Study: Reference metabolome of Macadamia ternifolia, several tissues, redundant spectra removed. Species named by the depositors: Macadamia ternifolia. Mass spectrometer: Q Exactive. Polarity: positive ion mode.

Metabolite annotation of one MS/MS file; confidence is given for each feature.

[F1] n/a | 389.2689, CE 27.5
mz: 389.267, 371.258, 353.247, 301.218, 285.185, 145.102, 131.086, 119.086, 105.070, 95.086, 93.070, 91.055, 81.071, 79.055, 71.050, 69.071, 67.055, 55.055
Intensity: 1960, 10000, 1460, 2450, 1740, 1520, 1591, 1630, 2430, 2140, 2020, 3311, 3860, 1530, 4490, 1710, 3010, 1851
label: precursor, C24H35O3+, C24H33O2+, C20H29O2+, C19H25O2+, C11H13+, C10H11+, C9H11+, C8H9+, C7H11+, C7H9+, C7H7+, C6H9+, C6H7+, C4H7O+, C5H9+, C5H7+, C4H7+
Assignment: Ion formula C24H37O4+; adduct and structure open. Confidence 0.99.

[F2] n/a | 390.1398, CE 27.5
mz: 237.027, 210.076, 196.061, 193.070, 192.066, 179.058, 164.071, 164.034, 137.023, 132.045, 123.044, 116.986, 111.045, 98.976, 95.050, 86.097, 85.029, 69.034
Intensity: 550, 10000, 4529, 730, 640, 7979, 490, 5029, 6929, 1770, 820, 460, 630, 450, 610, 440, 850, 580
label: -, C10H12NO4+, C9H10NO4+, C7H13O6+, C10H10NO3+, C9H9NO3+•, C9H10NO2+, C8H6NO3+, C7H5O3+, C8H6NO+, C7H7O2+, -, C6H7O2+, -, C6H7O+, C5H12N+, C4H5O2+, C4H5O+
Assignment: Best ion formula, uncertain: C16H24NO10+. Confidence 0.65.

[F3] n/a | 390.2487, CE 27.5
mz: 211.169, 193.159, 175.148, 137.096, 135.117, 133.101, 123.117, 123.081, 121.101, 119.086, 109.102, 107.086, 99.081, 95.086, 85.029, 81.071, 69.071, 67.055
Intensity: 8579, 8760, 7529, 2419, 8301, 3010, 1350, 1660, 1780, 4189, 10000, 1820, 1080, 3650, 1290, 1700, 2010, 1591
label: C13H23O2+, C13H21O+, C13H19+, C9H13O+, C10H15+, C10H13+, C9H15+, C8H11O+, C9H13+, C9H11+, C8H13+, C8H11+, C6H11O+, C7H11+, C4H5O2+, C6H9+, C5H9+, C5H7+
Assignment: C19H36NO7+; most likely C19H32O7 as [M+NH4]+. No structure assigned. Class: Fatty Acyls. Confidence 0.99.
